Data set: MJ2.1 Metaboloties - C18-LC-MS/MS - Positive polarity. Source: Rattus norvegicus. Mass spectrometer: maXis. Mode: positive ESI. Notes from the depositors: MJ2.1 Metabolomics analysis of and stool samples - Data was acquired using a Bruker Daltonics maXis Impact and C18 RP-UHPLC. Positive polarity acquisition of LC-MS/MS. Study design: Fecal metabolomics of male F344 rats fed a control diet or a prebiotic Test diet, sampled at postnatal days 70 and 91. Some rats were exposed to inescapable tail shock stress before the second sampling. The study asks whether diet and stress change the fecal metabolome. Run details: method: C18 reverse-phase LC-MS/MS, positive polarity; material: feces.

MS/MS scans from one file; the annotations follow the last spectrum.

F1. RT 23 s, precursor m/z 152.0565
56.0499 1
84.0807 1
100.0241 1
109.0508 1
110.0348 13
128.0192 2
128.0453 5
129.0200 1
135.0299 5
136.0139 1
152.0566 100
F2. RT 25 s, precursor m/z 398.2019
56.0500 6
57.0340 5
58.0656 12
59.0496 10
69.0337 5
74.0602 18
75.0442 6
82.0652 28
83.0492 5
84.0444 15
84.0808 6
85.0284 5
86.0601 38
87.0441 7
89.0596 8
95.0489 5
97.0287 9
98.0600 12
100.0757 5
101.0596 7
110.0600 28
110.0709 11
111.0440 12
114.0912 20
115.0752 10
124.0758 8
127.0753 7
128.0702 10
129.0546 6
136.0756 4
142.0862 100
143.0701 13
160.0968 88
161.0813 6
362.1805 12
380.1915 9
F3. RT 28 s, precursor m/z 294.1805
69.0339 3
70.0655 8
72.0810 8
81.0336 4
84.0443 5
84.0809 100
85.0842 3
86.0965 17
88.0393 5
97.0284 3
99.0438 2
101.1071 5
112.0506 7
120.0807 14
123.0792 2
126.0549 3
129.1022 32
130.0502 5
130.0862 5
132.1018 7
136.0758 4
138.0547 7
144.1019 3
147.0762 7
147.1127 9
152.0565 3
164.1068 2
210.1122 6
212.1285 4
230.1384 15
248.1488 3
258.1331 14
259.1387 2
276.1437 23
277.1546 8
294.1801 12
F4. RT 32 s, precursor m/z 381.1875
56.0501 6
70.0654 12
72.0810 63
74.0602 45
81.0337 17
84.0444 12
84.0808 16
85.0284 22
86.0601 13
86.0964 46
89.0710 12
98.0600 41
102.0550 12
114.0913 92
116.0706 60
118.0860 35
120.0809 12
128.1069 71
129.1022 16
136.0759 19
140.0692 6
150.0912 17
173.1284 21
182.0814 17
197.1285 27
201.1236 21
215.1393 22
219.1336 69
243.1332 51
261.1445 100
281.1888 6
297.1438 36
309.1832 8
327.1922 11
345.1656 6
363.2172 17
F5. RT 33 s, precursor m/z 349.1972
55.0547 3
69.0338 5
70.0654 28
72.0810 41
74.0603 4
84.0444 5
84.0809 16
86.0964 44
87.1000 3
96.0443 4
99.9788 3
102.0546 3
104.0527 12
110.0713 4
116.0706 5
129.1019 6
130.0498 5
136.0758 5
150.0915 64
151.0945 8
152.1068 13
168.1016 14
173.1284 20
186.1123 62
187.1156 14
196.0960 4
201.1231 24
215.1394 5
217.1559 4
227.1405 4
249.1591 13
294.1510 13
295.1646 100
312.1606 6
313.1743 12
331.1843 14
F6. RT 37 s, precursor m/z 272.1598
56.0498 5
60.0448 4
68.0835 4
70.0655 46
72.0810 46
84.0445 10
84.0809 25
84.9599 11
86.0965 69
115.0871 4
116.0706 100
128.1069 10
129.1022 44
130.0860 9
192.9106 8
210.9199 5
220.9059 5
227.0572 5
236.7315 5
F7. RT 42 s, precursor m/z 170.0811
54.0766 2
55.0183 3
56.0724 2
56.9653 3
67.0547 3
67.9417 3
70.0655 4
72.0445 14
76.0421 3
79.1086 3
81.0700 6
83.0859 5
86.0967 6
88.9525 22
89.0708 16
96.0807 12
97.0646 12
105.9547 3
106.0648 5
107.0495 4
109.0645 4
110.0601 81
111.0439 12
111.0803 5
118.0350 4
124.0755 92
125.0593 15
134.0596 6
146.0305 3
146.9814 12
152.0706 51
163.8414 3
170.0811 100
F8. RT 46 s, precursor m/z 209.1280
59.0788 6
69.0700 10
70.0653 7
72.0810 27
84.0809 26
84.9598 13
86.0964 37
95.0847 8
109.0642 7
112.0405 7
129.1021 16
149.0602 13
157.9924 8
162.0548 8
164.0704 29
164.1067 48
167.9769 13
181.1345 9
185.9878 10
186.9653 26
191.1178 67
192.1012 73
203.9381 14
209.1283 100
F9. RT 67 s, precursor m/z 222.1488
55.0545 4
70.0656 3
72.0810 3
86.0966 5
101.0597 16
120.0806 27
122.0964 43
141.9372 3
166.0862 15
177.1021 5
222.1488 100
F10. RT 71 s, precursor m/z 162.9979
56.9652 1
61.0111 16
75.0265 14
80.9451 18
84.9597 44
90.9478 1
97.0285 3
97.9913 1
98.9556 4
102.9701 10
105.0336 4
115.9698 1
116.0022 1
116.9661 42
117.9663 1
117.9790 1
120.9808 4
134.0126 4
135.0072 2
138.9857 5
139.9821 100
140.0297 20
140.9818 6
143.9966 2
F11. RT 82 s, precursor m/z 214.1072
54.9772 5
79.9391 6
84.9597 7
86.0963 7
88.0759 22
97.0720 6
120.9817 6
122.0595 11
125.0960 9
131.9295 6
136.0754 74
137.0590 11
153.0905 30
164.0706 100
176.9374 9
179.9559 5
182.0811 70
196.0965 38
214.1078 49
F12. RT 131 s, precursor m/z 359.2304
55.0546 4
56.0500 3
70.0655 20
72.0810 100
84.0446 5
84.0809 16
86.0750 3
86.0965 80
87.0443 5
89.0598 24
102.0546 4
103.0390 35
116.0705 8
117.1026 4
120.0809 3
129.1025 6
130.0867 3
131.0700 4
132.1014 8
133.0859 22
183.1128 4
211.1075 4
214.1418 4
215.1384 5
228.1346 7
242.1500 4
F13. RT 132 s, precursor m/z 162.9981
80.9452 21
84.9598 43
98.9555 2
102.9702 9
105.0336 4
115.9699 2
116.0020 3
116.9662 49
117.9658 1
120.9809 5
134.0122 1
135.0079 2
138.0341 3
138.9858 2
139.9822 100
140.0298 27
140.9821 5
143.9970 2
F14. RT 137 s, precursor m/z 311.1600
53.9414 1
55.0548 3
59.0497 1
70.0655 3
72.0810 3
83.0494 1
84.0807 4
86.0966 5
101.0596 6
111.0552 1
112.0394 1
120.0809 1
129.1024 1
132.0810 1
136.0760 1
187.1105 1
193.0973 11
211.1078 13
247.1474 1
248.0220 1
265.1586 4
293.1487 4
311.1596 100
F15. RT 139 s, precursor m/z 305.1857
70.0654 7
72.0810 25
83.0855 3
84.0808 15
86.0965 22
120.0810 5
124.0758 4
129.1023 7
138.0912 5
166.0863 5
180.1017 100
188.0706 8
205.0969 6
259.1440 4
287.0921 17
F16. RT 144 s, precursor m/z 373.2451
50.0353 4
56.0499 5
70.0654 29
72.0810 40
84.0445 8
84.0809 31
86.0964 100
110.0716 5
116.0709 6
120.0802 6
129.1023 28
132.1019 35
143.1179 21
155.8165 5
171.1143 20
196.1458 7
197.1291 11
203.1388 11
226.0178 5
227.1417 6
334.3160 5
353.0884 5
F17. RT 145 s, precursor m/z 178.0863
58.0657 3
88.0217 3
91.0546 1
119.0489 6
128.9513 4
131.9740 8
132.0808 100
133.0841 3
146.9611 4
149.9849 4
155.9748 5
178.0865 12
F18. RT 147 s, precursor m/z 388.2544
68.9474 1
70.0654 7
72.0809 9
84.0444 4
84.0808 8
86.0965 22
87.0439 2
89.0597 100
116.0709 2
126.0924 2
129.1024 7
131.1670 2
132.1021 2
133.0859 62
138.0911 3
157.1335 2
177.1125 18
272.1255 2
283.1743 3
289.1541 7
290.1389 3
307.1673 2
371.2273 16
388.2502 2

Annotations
F1 (152.0565): Composition C5H6N5O+; not identified further. Class: Imidazopyrimidines.
Peak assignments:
152.0566 = C5H6N5O+ precursor
135.0299 = C5H3N4O+ loss of NH3
110.0348 = C4H4N3O+ loss of CH2N2
109.0508 = C4H5N4+ loss of HNCO
56.0499 = C3H6N+ loss of C2N4O
F2 (398.2019): Tentative composition C16H32NO10+. This ion alone may not settle the call.
Peak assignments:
380.1915 = C16H30NO9+ loss of H2O
362.1805 = C16H28NO8+ loss of 2 H2O
161.0813 = C7H13O4+
160.0968 = C7H14NO3+
143.0701 = C7H11O3+
142.0862 = C7H12NO2+
136.0756 = C8H10NO+
129.0546 = C6H9O3+
128.0702 = C6H10NO2+
127.0753 = C7H11O2+
124.0758 = C7H10NO+
115.0752 = C6H11O2+
114.0912 = C6H12NO+
111.0440 = C6H7O2+
110.0600 = C6H8NO+
101.0596 = C5H9O2+
100.0757 = C5H10NO+
98.0600 = C5H8NO+
97.0287 = C5H5O2+
95.0489 = C6H7O+
89.0596 = C4H9O2+
87.0441 = C4H7O2+
86.0601 = C4H8NO+
85.0284 = C4H5O2+
84.0808 = C5H10N+
84.0444 = C4H6NO+
83.0492 = C5H7O+
82.0652 = C5H8N+
75.0442 = C3H7O2+
74.0602 = C3H8NO+
69.0337 = C4H5O+
59.0496 = C3H7O+
58.0656 = C3H8N+
57.0340 = C3H5O+
56.0500 = C3H6N+
F3 (294.1805): Composition C15H24N3O3+; not identified further. Class: Carboxylic acids and derivatives.
Peak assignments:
294.1801 = C15H24N3O3+ precursor
277.1546 = C15H21N2O3+ loss of NH3
210.1122 = C11H16NO3+ loss of C4H8N2
147.1127 = C6H15N2O2+
147.0762 = C5H11N2O3+
138.0547 = C7H8NO2+
132.1018 = C6H14NO2+
130.0862 = C6H12NO2+
130.0502 = C5H8NO3+
129.1022 = C6H13N2O+
120.0807 = C8H10N+
112.0506 = C4H6N3O+
101.1071 = C5H13N2+
88.0393 = C3H6NO2+
86.0965 = C5H12N+
84.0809 = C5H10N+
84.0443 = C4H6NO+
81.0336 = C5H5O+
72.0810 = C4H10N+
70.0655 = C4H8N+
F4 (381.1875): C15H29N2O9+; most likely C15H28N2O9 as [M+H]+. No structure assigned.
Peak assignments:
345.1656 = C15H25N2O7+ loss of 2 H2O
297.1438 = C14H21N2O5+ loss of CH8O4
261.1445 = C11H21N2O5+
243.1332 = C11H19N2O4+
219.1336 = C9H19N2O4+
215.1393 = C10H19N2O3+
201.1236 = C9H17N2O3+
197.1285 = C10H17N2O2+
182.0814 = C9H12NO3+
173.1284 = C8H17N2O2+
150.0912 = C9H12NO+
136.0759 = C8H10NO+
129.1022 = C6H13N2O+
128.1069 = C7H14NO+
120.0809 = C8H10N+
118.0860 = C5H12NO2+
116.0706 = C5H10NO2+
114.0913 = C6H12NO+
102.0550 = C4H8NO2+
98.0600 = C5H8NO+
89.0710 = C3H9N2O+
86.0964 = C5H12N+
86.0601 = C4H8NO+
85.0284 = C4H5O2+
84.0808 = C5H10N+
84.0444 = C4H6NO+
81.0337 = C5H5O+
74.0602 = C3H8NO+
72.0810 = C4H10N+
70.0654 = C4H8N+
56.0501 = C3H6N+
F5 (349.1972): C15H29N2O7+; most likely C15H28N2O7 as [M+H]+. No structure assigned. Class: Carboxylic acids and derivatives.
Peak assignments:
295.1646 = C15H23N2O4+ loss of 3 H2O
249.1591 = C14H21N2O2+
215.1394 = C10H19N2O3+
201.1231 = C9H17N2O3+
186.1123 = C9H16NO3+
173.1284 = C8H17N2O2+
168.1016 = C9H14NO2+
152.1068 = C9H14NO+
150.0915 = C9H12NO+
136.0758 = C8H10NO+
130.0498 = C5H8NO3+
129.1019 = C6H13N2O+
116.0706 = C5H10NO2+
96.0443 = C5H6NO+
86.0964 = C5H12N+
84.0809 = C5H10N+
84.0444 = C4H6NO+
72.0810 = C4H10N+
70.0654 = C4H8N+
69.0338 = C4H5O+
F6 (272.1598): C12H22N3O4+; most likely C12H21N3O4 as [M+H]+. No structure assigned.
Peak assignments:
130.0860 = C6H12NO2+
129.1022 = C6H13N2O+
128.1069 = C7H14NO+
116.0706 = C5H10NO2+
115.0871 = C5H11N2O+
86.0965 = C5H12N+
84.0809 = C5H10N+
84.0445 = C4H6NO+
72.0810 = C4H10N+
70.0655 = C4H8N+
60.0448 = C2H6NO+
56.0498 = C3H6N+
Possible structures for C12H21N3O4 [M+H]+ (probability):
8% Val-Gly-Pro, CC(C)C(N)C(=O)NCC(=O)N1CCCC1C(=O)O
8% Gly-Val-Pro, CC(C)C(NC(=O)CN)C(=O)N1CCCC1C(=O)O
84% none of these
F7 (170.0811): C8H12NO3+; most likely C8H11NO3 as [M+H]+. No structure assigned.
Peak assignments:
170.0811 = C8H12NO3+ precursor
152.0706 = C8H10NO2+ loss of H2O
134.0596 = C8H8NO+ loss of 2 H2O
125.0593 = C7H9O2+ loss of CH3NO
124.0755 = C7H10NO+ loss of CH2O2
111.0803 = C7H11O+ loss of CHNO2
111.0439 = C6H7O2+ loss of C2H5NO
110.0601 = C6H8NO+ loss of C2H4O2
109.0645 = C7H9O+ loss of CH3NO2
106.0648 = C7H8N+ loss of CH2O2 + H2O
97.0646 = C6H9O+ loss of C2H3NO2
96.0807 = C6H10N+ loss of C2H2O3
86.0967 = C5H12N+ loss of C3O3
83.0859 = C6H11+ loss of C2HNO3
81.0700 = C6H9+ loss of C2H3NO3
72.0445 = C3H6NO+ loss of C5H6O2
F8 (209.1280): Composition C11H17N2O2+; not identified further.
Peak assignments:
209.1283 = C11H17N2O2+ precursor
192.1012 = C11H14NO2+ loss of NH3
191.1178 = C11H15N2O+ loss of H2O
181.1345 = C10H17N2O+ loss of CO
164.1067 = C10H14NO+ loss of CH3NO
164.0704 = C9H10NO2+ loss of C2H7N
149.0602 = C9H9O2+ loss of C2H8N2
129.1021 = C6H13N2O+ loss of C5H4O
109.0642 = C7H9O+
95.0847 = C7H11+
86.0964 = C5H12N+
84.0809 = C5H10N+
72.0810 = C4H10N+
70.0653 = C4H8N+
69.0700 = C5H9+
F9 (222.1488): Composition C13H20NO2+; not identified further.
Peak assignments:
222.1488 = C13H20NO2+ precursor
166.0862 = C9H12NO2+ loss of C4H8
122.0964 = C8H12N+
120.0806 = C8H10N+
101.0597 = C5H9O2+
86.0966 = C5H12N+
72.0810 = C4H10N+
70.0656 = C4H8N+
55.0545 = C4H7+
F10 (162.9979): Unknown.
F11 (214.1072): C10H16NO4+; most likely C10H15NO4 as [M+H]+. No structure assigned.
Peak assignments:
214.1078 = C10H16NO4+ precursor
196.0965 = C10H14NO3+ loss of H2O
182.0811 = C9H12NO3+ loss of CH4O
164.0706 = C9H10NO2+ loss of CH6O2
153.0905 = C9H13O2+ loss of CH3NO2
137.0590 = C8H9O2+ loss of C2H7NO2
136.0754 = C8H10NO+ loss of C2H6O3
125.0960 = C8H13O+ loss of C2H3NO3
122.0595 = C7H8NO+ loss of C3H8O3
88.0759 = C4H10NO+
86.0963 = C5H12N+
F12 (359.2304): C16H31N4O5+; most likely C16H30N4O5 as [M+H]+. No structure assigned.
Peak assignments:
228.1346 = C10H18N3O3+
215.1384 = C10H19N2O3+
133.0859 = C6H13O3+
132.1014 = C6H14NO2+
131.0700 = C6H11O3+
129.1025 = C6H13N2O+
116.0705 = C5H10NO2+
103.0390 = C4H7O3+
102.0546 = C4H8NO2+
89.0598 = C4H9O2+
87.0443 = C4H7O2+
86.0965 = C5H12N+
84.0809 = C5H10N+
84.0446 = C4H6NO+
72.0810 = C4H10N+
70.0655 = C4H8N+
F13 (162.9981): Unassigned.
F14 (311.1600): Tentative composition C15H23N2O5+.
Peak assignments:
311.1596 = C15H23N2O5+ precursor
293.1487 = C15H21N2O4+ loss of H2O
211.1078 = C10H15N2O3+
193.0973 = C10H13N2O2+
136.0760 = C8H10NO+
132.0810 = C9H10N+
129.1024 = C6H13N2O+
120.0809 = C8H10N+
112.0394 = C5H6NO2+
111.0552 = C5H7N2O+
101.0596 = C5H9O2+
86.0966 = C5H12N+
84.0807 = C5H10N+
83.0494 = C5H7O+
72.0810 = C4H10N+
70.0655 = C4H8N+
59.0497 = C3H7O+
55.0548 = C4H7+
Possible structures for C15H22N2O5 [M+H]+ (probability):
30% 5-[[3-(4-carboxybutoxy)-2-pyridinyl]amino]pentanoic acid, O=C(O)CCCCNc1ncccc1OCCCCC(=O)O
3% O=C(O)CCCCN(CCCCC(=O)O)c1ncccc1O (in silico)
67% none of these
F15 (305.1857): C17H25N2O3+; most likely C17H24N2O3 as [M+H]+. No structure assigned.
Peak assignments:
259.1440 = C15H19N2O2+ loss of C2H6O
205.0969 = C11H13N2O2+
188.0706 = C11H10NO2+
180.1017 = C10H14NO2+
166.0863 = C9H12NO2+
138.0912 = C8H12NO+
129.1023 = C6H13N2O+
120.0810 = C8H10N+
86.0965 = C5H12N+
84.0808 = C5H10N+
72.0810 = C4H10N+
70.0654 = C4H8N+
F16 (373.2451): C17H33N4O5+; most likely C17H32N4O5 as [M+H]+. No structure assigned.
Peak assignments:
203.1388 = C9H19N2O3+
197.1291 = C10H17N2O2+
143.1179 = C7H15N2O+
132.1019 = C6H14NO2+
129.1023 = C6H13N2O+
120.0802 = C8H10N+
116.0709 = C5H10NO2+
110.0716 = C5H8N3+
86.0964 = C5H12N+
84.0809 = C5H10N+
84.0445 = C4H6NO+
72.0810 = C4H10N+
70.0654 = C4H8N+
56.0499 = C3H6N+
F17 (178.0863): C10H12NO2+; most likely C10H11NO2 as [M+H]+. No structure assigned.
Peak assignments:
178.0865 = C10H12NO2+ precursor
132.0808 = C9H10N+ loss of CH2O2
119.0489 = C8H7O+ loss of C2H5NO
Possible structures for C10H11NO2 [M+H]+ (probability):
12% 1,2,3,4-Tetrahydroisoquinoline-3-carboxylic acid, O=C(O)C1Cc2ccccc2CN1
3% O=C(O)C1NCCc2ccccc21
85% none of these
F18 (388.2544): Composition C16H38NO9+; not identified further. Class: Organooxygen compounds.
Peak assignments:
388.2502 = C16H38NO9+ precursor
371.2273 = C16H35O9+ loss of NH3
177.1125 = C8H17O4+
133.0859 = C6H13O3+
89.0597 = C4H9O2+
